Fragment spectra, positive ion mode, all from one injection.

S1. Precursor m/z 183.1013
Tall (40-100%): 183.101 [precursor]
Medium (10-40%): 123.044 [C7H7O2+ (loss of C3H8O)] 165.091 [C10H13O2+ (loss of H2O)] 111.044 [C6H7O2+ (loss of C4H8O)] 125.060 [C7H9O2+ (loss of C3H6O)]
Short (0-10%): 139.075 [C8H11O2+ (loss of C2H4O)] 123.080 [C8H11O+ (loss of C2H4O2)] 167.070 [C9H11O3+ (loss of CH4)] 55.054 [C4H7+] 95.085 [C7H11+ (loss of C3H4O3)] 119.085 [C9H11+ (loss of CH2O2 + H2O)] 95.049 [C6H7O+ (loss of C4H8O2)] 93.070 [C7H9+ (loss of C3H6O3)] 137.096 [C9H13O+ (loss of CH2O2)]
Annotation: The ion is C10H15O3+. Confidence 1.00. tR 5.7 min.

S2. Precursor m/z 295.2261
Tall (40-100%): 81.070 [C6H9+] 277.216 [C18H29O2+ (loss of H2O)] 67.054 [C5H7+] 95.085 [C7H11+] 93.070 [C7H9+] 109.101 [C8H13+] 107.085 [C8H11+] 121.101 [C9H13+]
Medium (10-40%): 69.070 [C5H9+] 133.101 [C10H13+] 147.117 [C11H15+] 79.054 [C6H7+] 135.117 [C10H15+] 123.117 [C9H15+]
Annotation: The ion is C18H31O3+. Confidence 1.00. tR 5.4 min.

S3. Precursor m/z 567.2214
Tall (40-100%): 507.200 [C29H31O8+ (loss of C2H4O2)] 489.190 [C29H29O7+ (loss of C2H6O3)] 525.211 [C29H33O9+ (loss of C2H2O)] 479.205 [C28H31O7+ (loss of C3H4O3)] 393.132 [C23H21O6+]
Medium (10-40%): 461.195 [C28H29O6+] 81.070 [C6H9+] 471.179 [C29H27O6+ (loss of C2H8O4)] 99.080 [C6H11O+] 567.222 [precursor] 395.110 231.101 [C14H15O3+] 69.070 [C5H9+] 443.184 [C28H27O5+]
Annotation: The ion is C31H35O10+. Confidence 0.95. tR 5.2 min.

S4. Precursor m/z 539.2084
Tall (40-100%): 539.209 [precursor] 281.099 [C12H18NaO6+] 367.135 [C16H24NaO8+] 195.062 [C8H12NaO4+]
Medium (10-40%): 453.172 [C20H30NaO10+ (loss of C4H6O2)] 74.096
Short (0-10%): 282.102 368.139 454.175 72.081 196.066
Annotation: The ion is C24H36NaO12+. Confidence 1.00. tR 5.7 min.

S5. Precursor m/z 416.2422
Tall (40-100%): 188.055 [C7H10NO5+] 111.080 [C7H11O+] 416.242 [precursor] 370.237 [C23H32NO3+ (loss of CH2O2)] 210.112 [C11H16NO3+] 406.105 152.034 [C7H6NO3+] 173.132 [C13H17+] 398.229 285.112 [C17H17O4+] 288.159 [C17H22NO3+]
Medium (10-40%): 84.044 [C4H6NO+] 380.220 [C24H30NO3+ (loss of 2 H2O)] 229.195 [C17H25+]
Annotation: Likely formula C24H33NO5 ([M+H]+, ion C24H34NO5+). Confidence 0.96. tR 5.0 min.

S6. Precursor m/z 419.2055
Tall (40-100%): 387.180 [C22H27O6+ (loss of CH4O)] 271.096 [C16H15O4+] 369.169 [C22H25O5+ (loss of CH6O2)] 287.127 [C17H19O4+] 359.219 297.148 [C19H21O3+]
Medium (10-40%): 271.132 [C17H19O3+] 325.143 [C20H21O4+ (loss of C3H10O3)] 111.080 [C7H11O+] 285.112 [C17H17O4+] 243.101 [C15H15O3+] 351.158 [C22H23O4+ (loss of CH8O3)] 295.096 343.151
Annotation: Likely formula C23H30O7 ([M+H]+, ion C23H31O7+). Confidence 0.99. tR 5.3 min.

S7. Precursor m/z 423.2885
Tall (40-100%): 423.290 [precursor] 123.117 [C9H15+] 141.127 [C9H17O+] 111.117 [C8H15+] 405.279 [C28H37O2+ (loss of H2O)] 69.070 [C5H9+]
Medium (10-40%): 283.169 [C19H23O2+] 81.070 [C6H9+] 83.085 [C6H11+] 111.080 [C7H11O+] 55.054 [C4H7+] 83.049 [C5H7O+] 163.148 [C12H19+] 107.085 [C8H11+]
Annotation: The ion is C28H39O3+. Confidence 0.97. tR 4.9 min.

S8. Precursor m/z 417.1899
Tall (40-100%): 417.191 [precursor] 373.162 [C21H25O6+ (loss of C2H4O)] 111.080 [C7H11O+] 317.137 [C18H21O5+]
Medium (10-40%): 299.127 [C18H19O4+] 285.112 [C17H17O4+] 83.049 [C5H7O+] 55.018 [C3H3O+] 343.155 [C20H23O5+ (loss of C3H6O2)] 297.147 [C19H21O3+] 55.055 [C4H7+] 399.182 314.150 [C19H22O4+•] 385.166 [C22H25O6+ (loss of CH4O)]
Annotation: Likely formula C23H28O7 ([M+H]+, ion C23H29O7+). Confidence 0.94. tR 5.2 min.

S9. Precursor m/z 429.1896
Tall (40-100%): 269.117 [C17H17O3+] 297.111 [C18H17O4+] 429.190 [precursor] 111.080 [C7H11O+] 83.049 [C5H7O+]
Medium (10-40%): 315.122 [C18H19O5+] 415.174 [C23H27O7+ (loss of CH2)] 55.054 [C4H7+] 397.164 [C23H25O6+ (loss of CH4O)] 214.107 287.091 [C16H15O5+] 55.018 [C3H3O+] 353.174 [C22H25O4+ (loss of C2H4O3)] 412.284
Annotation: Tentative composition C24H29O7+. Confidence 0.79. tR 5.5 min.

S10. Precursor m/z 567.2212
Tall (40-100%): 507.200 [C29H31O8+ (loss of C2H4O2)] 489.190 [C29H29O7+ (loss of C2H6O3)] 525.211 [C29H33O9+ (loss of C2H2O)] 479.205 [C28H31O7+ (loss of C3H4O3)]
Medium (10-40%): 461.195 [C28H29O6+] 393.132 [C23H21O6+] 81.070 [C6H9+] 471.178 [C29H27O6+ (loss of C2H8O4)] 395.109 99.080 [C6H11O+] 231.101 [C14H15O3+] 567.225 [precursor] 443.184 [C28H27O5+] 365.138 [C22H21O5+]
Annotation: The ion is C31H35O10+. Confidence 0.95. tR 5.6 min.

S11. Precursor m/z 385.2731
Tall (40-100%): 385.273 [precursor] 367.262 [C25H35O2+ (loss of H2O)]
Medium (10-40%): 349.252 [C25H33O+ (loss of 2 H2O)] 95.085 [C7H11+] 231.137 [C15H19O2+] 107.085 [C8H11+] 135.117 [C10H15+] 147.117 [C11H15+] 215.179 [C16H23+] 121.101 [C9H13+] 81.070 [C6H9+] 119.085 [C9H11+] 185.132 [C14H17+] 109.101 [C8H13+]
Annotation: The ion is C25H37O3+. Confidence 1.00. tR 5.3 min.

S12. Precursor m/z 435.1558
Tall (40-100%): 417.145 [C23H26ClO5+ (loss of H2O)] 361.083 [C19H18ClO5+ (loss of C4H10O)] 435.156 [precursor]
Medium (10-40%): 389.151 [C22H26ClO4+ (loss of CH2O2)] 418.149 317.093 [C18H18ClO3+]
Short (0-10%): 333.088 [C18H18ClO4+] 343.072 388.106 362.086 375.135 319.072 390.154
Annotation: Likely formula C23H27ClO6 ([M+H]+, ion C23H28ClO6+). Confidence 0.99. tR 5.6 min.
Possible structures for C23H27ClO6 [M+H]+ (probability): chaetomugilin D, CCC(C)C=CC1=CC2=C(Cl)C(=O)C3(C)OC4(O)C(C)C(C)OC(=O)C4C3C2=CO1: 8%; CCC(C)C=CC1=CC2=C(Cl)C(=O)C3OC4(O)C(C)C(C)OC(=O)C4(C)C3C2=CO1: 3%; other: 89%

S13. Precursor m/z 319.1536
Tall (40-100%): 301.143 [C18H21O4+ (loss of H2O)] 273.148 [C17H21O3+ (loss of CH2O2)]
Medium (10-40%): 302.146 259.132 [C16H19O3+ (loss of C2H4O2)]
Short (0-10%): 165.091 [C10H13O2+] 274.152 319.154 [precursor] 95.087 245.116 [C15H17O3+ (loss of C3H6O2)] 56.966 272.080 203.070 109.103 203.106
Annotation: Likely formula C18H22O5 ([M+H]+, ion C18H23O5+). Confidence 0.85. tR 5.1 min.
Possible structures for C18H22O5 [M+H]+ (probability): Zearalenone, CC1CCCC(=O)CCCC=Cc2cc(O)cc(O)c2C(=O)O1: 10%; Laurycolactone A, CC1=CC(=O)C2(C)C1CC(=O)C1(C)C3C(=O)OC(C3C)C(O)C21: 4%; other: 86%

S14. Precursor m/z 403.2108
Tall (40-100%): 287.127 [C17H19O4+] 403.211 [precursor] 327.158 [C20H23O4+ (loss of C3H8O2)]
Medium (10-40%): 288.133 371.185 [C22H27O5+ (loss of CH4O)] 231.065 [C13H11O4+] 255.101 [C16H15O3+] 285.148 [C18H21O3+]
Short (0-10%): 315.122 [C18H19O5+ (loss of C5H12O)] 273.112 [C16H17O4+] 353.174 [C22H25O4+ (loss of CH6O2)] 328.162 259.096 [C15H15O4+] 271.132 [C17H19O3+]
Annotation: Likely formula C23H30O6 ([M+H]+, ion C23H31O6+). Confidence 0.99. tR 5.8 min.

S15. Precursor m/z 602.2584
Tall (40-100%): 69.033 [C4H5O+] 507.200 [C29H31O8+ (loss of C2H9NO3)] 489.190 [C29H29O7+] 525.211 [C29H33O9+ (loss of C2H7NO2)]
Medium (10-40%): 155.070 [C8H11O3+] 567.221 [C31H35O10+ (loss of H2O + NH3)] 479.205 [C28H31O7+] 461.194 [C28H29O6+] 455.132 [C24H23O9+] 393.132 [C23H21O6+] 471.179 [C29H27O6+] 558.248 81.070 [C6H9+] 99.080 [C6H11O+]
Annotation: Likely formula C31H36O11 ([M+NH4]+, ion C31H40NO11+). Confidence 0.99. tR 5.3 min.

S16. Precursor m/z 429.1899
Tall (40-100%): 429.190 [precursor] 369.169 [C22H25O5+ (loss of C2H4O2)] 285.112 [C17H17O4+] 397.164 [C23H25O6+ (loss of CH4O)]
Medium (10-40%): 353.174 [C22H25O4+ (loss of C2H4O3)] 111.080 [C7H11O+] 313.107 [C18H17O5+] 57.070 [C4H9+] 370.173 214.107 345.132 [C19H21O6+ (loss of C5H8O)]
Short (0-10%): 287.091 [C16H15O5+] 412.284 55.018 [C3H3O+]
Annotation: Tentative composition C24H29O7+. Confidence 0.86. tR 5.8 min.

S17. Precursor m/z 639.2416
Tall (40-100%): 639.242 [precursor] 259.096 [C15H15O4+] 551.227 [C31H35O9+ (loss of C3H4O3)] 579.221 [C32H35O10+ (loss of C2H4O2)] 537.211 [C30H33O9+] 597.232 [C32H37O11+ (loss of C2H2O)] 509.216 [C29H33O8+] 491.207 [C29H31O7+]
Medium (10-40%): 519.200 [C30H31O8+] 561.210 [C32H33O9+ (loss of C2H6O3)] 477.192 [C28H29O7+] 449.200 463.211 [C28H31O6+] 495.200 [C28H31O8+]
Annotation: C34H38O12, [M+H]+: CC(=O)OC1(C)C(=O)C2=COC3(C=C2C(=C2C(=O)C(C)(OC(C)=O)C(=O)C4=COC5(CCCC(C)O5)CC42)C1=O)CCCC(C)O3 or an isomer (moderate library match). tR 5.4 min.

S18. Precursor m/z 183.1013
Tall (40-100%): 183.101 [precursor]
Medium (10-40%): 123.044 [C7H7O2+ (loss of C3H8O)] 165.091 [C10H13O2+ (loss of H2O)] 111.044 [C6H7O2+ (loss of C4H8O)]
Short (0-10%): 105.033 [C7H5O+ (loss of C3H10O2)] 125.060 [C7H9O2+ (loss of C3H6O)] 139.075 [C8H11O2+ (loss of C2H4O)] 123.080 [C8H11O+ (loss of C2H4O2)] 167.070 [C9H11O3+ (loss of CH4)] 55.054 [C4H7+] 95.085 [C7H11+ (loss of C3H4O3)] 119.085 [C9H11+ (loss of CH2O2 + H2O)] 93.070 [C7H9+ (loss of C3H6O3)] 137.096 [C9H13O+ (loss of CH2O2)]
Annotation: The ion is C10H15O3+. Confidence 1.00. tR 5.5 min.

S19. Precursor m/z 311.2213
Tall (40-100%): 293.211 [C18H29O3+ (loss of H2O)] 99.080 [C6H11O+] 275.200 [C18H27O2+ (loss of 2 H2O)] 71.085 [C5H11+]
Medium (10-40%): 81.070 [C6H9+] 67.054 [C5H7+] 93.070 [C7H9+] 95.085 [C7H11+] 139.112 [C9H15O+] 109.101 [C8H13+] 177.127 [C12H17O+] 159.116 [C12H15+] 133.101 [C10H13+] 151.111 [C10H15O+]
Annotation: The ion is C18H31O4+. Confidence 1.00. tR 4.9 min.

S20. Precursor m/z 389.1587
Tall (40-100%): 371.148 [C21H23O6+ (loss of H2O)]
Medium (10-40%): 389.157 [precursor] 275.091 [C15H15O5+] 357.132 [C20H21O6+ (loss of CH4O)] 327.122 [C19H19O5+ (loss of C2H6O2)] 301.070 [C16H13O6+ (loss of C5H12O)] 257.080 [C15H13O4+] 372.151 83.049 [C5H7O+] 247.096 [C14H15O4+] 360.172
Short (0-10%): 189.091 [C12H13O2+] 352.190 111.080 [C7H11O+]
Annotation: The ion is C21H25O7+. Confidence 0.97. tR 5.1 min.

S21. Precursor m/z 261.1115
Tall (40-100%): 243.101 [C15H15O3+ (loss of H2O)] 225.091 [C15H13O2+ (loss of 2 H2O)] 261.111 [precursor] 215.106 [C14H15O2+ (loss of CH2O2)]
Medium (10-40%): 181.049 [C9H9O4+ (loss of C6H8)] 179.034 [C9H7O4+ (loss of C6H10)] 217.122 [C14H17O2+ (loss of CO2)] 205.049 [C11H9O4+ (loss of C4H8)] 228.078 [C14H12O3+•] 193.049 [C10H9O4+ (loss of C5H8)] 175.075 [C11H11O2+ (loss of C4H6O2)] 201.054 [C12H9O3+ (loss of C3H8O)] 197.096 [C14H13O+ (loss of CH2O2 + H2O)] 219.065 [C12H11O4+ (loss of C3H6)]
Annotation: The ion is C15H17O4+. Confidence 1.00. tR 5.6 min.

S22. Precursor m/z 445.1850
Tall (40-100%): 445.185 [precursor]
Medium (10-40%): 413.158 [C23H25O7+ (loss of CH4O)] 401.158 [C22H25O7+ (loss of C2H4O)] 285.112 [C17H17O4+] 341.137 [C20H21O5+] 427.174 [C24H27O7+ (loss of H2O)] 327.122 [C19H19O5+] 111.080 [C7H11O+] 313.106 [C18H17O5+] 325.142 [C20H21O4+] 297.148 [C19H21O3+] 385.164 [C22H25O6+ (loss of C2H4O2)]
Short (0-10%): 343.153 [C20H23O5+] 383.147
Annotation: The ion is C24H29O8+. Confidence 1.00. tR 5.2 min.

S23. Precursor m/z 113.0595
Tall (40-100%): 113.060 [precursor] 69.033 [C4H5O+ (loss of C2H4O)]
Short (0-10%): 96.081 70.029 79.054 96.008 70.065 67.054 69.070 95.049 68.050 70.037 53.003 71.049
Annotation: The ion is C6H9O2+. Confidence 1.00. tR 5.1 min.
Possible structures for C6H10O3 [M+H-H2O]+ (probability): (Hydroxyethyl)methacrylate, C=C(C)C(=O)OCCO: 39%; other: 61%

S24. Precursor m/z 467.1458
Tall (40-100%): 389.114 [C21H22ClO5+ (loss of C2H6O3)] 449.135 [C23H26ClO7+ (loss of H2O)] 331.072 [C18H16ClO4+] 111.080 [C7H11O+]
Medium (10-40%): 83.049 [C5H7O+] 303.077 [C17H16ClO3+] 289.062 [C16H14ClO3+] 55.054 [C4H7+] 349.083 [C18H18ClO5+] 387.096 431.124 [C23H24ClO6+ (loss of 2 H2O)] 55.018 [C3H3O+] 333.052 [C17H14ClO5+] 390.117
Annotation: Likely formula C23H27ClO8 ([M+H]+, ion C23H28ClO8+). Confidence 0.99. tR 5.8 min.

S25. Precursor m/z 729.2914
Tall (40-100%): 729.292 [precursor] 281.099 [C12H18NaO6+] 367.135 [C16H24NaO8+] 195.062 [C8H12NaO4+]
Medium (10-40%): 453.172 [C20H30NaO10+] 385.146 [C16H26NaO9+] 299.109 [C12H20NaO7+] 539.209 [C24H36NaO12+] 471.183 [C20H32NaO11+] 213.073 [C8H14NaO5+]
Short (0-10%): 557.219 [C24H38NaO13+] 625.244 [C28H42NaO14+] 643.255 [C28H44NaO15+ (loss of C4H6O2)] 282.102
Annotation: Likely formula C32H50O17 ([M+Na]+, ion C32H50NaO17+). Confidence 1.00. tR 5.5 min.
Possible structures for C32H50O17 [M+Na]+ (probability): CC(O)CC(=O)OC(C)CC(=O)OC(C)CC(=O)OC(C)CC(=O)OC(C)CC(=O)OC(C)CC(=O)OC(C)CC(=O)OC(C)CC(=O)O (in silico): 23%; other: 77%

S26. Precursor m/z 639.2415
Tall (40-100%): 639.240 [precursor] 259.096 [C15H15O4+] 551.227 [C31H35O9+ (loss of C3H4O3)] 491.206 [C29H31O7+] 509.216 [C29H33O8+] 579.221 [C32H35O10+ (loss of C2H4O2)] 537.211 [C30H33O9+] 519.201 [C30H31O8+] 597.232 [C32H37O11+ (loss of C2H2O)]
Medium (10-40%): 477.191 [C28H29O7+] 561.211 [C32H33O9+ (loss of C2H6O3)] 449.199 463.211 [C28H31O6+] 473.195 [C29H29O6+]
Annotation: [M+H]+ of C34H38O12; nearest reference CC(=O)OC1(C)C(=O)C2=COC3(C=C2C(=C2C(=O)C(C)(OC(C)=O)C(=O)C4=COC5(CCCC(C)O5)CC42)C1=O)CCCC(C)O3, or a close isomer. tR 5.6 min.

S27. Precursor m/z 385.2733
Tall (40-100%): 107.085 [C8H11+] 95.085 [C7H11+] 81.070 [C6H9+] 385.273 [precursor] 121.101 [C9H13+] 109.101 [C8H13+] 93.070 [C7H9+] 135.117 [C10H15+] 119.085 [C9H11+] 149.132 [C11H17+] 367.262 [C25H35O2+ (loss of H2O)] 147.117 [C11H15+] 111.080 [C7H11O+] 285.148 [C18H21O3+]
Annotation: The ion is C25H37O3+. Confidence 1.00. tR 5.7 min.

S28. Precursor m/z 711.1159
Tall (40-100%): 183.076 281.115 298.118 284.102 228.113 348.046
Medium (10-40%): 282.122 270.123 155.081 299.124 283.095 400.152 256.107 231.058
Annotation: The ion is C21H29N8O16P2+. Confidence 1.00. tR 5.6 min.

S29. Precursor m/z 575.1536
Tall (40-100%): 575.153 [precursor]
Medium (10-40%): 169.049 [C8H9O4+] 503.133 [C28H23O9+ (loss of C3H4O2)] 485.122 [C28H21O8+ (loss of C3H6O3)] 155.034 [C7H7O4+] 163.039 [C9H7O3+] 109.028 [C6H5O2+] 179.034 [C9H7O4+] 539.133 [C31H23O9+ (loss of 2 H2O)] 557.143 [C31H25O10+ (loss of H2O)] 479.111 [C29H19O7+ (loss of C2H8O4)]
Short (0-10%): 127.039 [C6H7O3+] 141.054 [C7H9O3+] 343.095 [C22H15O4+]
Annotation: Likely formula C31H26O11 ([M+H]+, ion C31H27O11+). Confidence 0.94. tR 5.8 min.
Possible structures for C31H26O11 [M+H]+ (probability): COC(=O)C12Oc3cc4c(c(O)c3C(O)=C1C(=O)CCC2O)C1C=CC2(C4)C(C(=O)c3c(O)cc(C)cc3C2O)C1=O: 8%; Xanthoquinodin B5, COC(=O)C12Oc3c(c(O)cc4c3C3C=CC5(C4)C(=C(O)c4c(O)cc(C)cc4C5O)C3=O)C(O)=C1C(=O)CCC2O: 7%; other: 85%

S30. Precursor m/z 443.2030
Tall (40-100%): 443.203 [precursor] 425.193 [C23H30NaO6+ (loss of H2O)]
Medium (10-40%): 381.167 [C21H26NaO5+ (loss of C2H6O2)] 310.117 [C17H19NaO4+•]
Short (0-10%): 426.196 382.170 139.073 [C6H12NaO2+] 283.169 [C19H23O2+] 309.109 [C17H18NaO4+] 311.120 94.039 367.151 [C20H24NaO5+ (loss of C3H8O2)] 111.080 [C7H11O+] 257.114 [C14H18NaO3+]
Annotation: Likely formula C23H32O7 ([M+Na]+, ion C23H32NaO7+). Confidence 0.96. tR 5.8 min.

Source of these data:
Sample origin: Alternaria
Instrument: Q Exactive
Study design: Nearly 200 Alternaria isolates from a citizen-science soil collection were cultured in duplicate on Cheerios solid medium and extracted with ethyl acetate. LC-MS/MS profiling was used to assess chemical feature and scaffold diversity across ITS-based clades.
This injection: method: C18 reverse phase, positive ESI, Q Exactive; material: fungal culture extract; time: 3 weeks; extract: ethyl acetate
Study: Chemical and Genetic Fungal Diversity
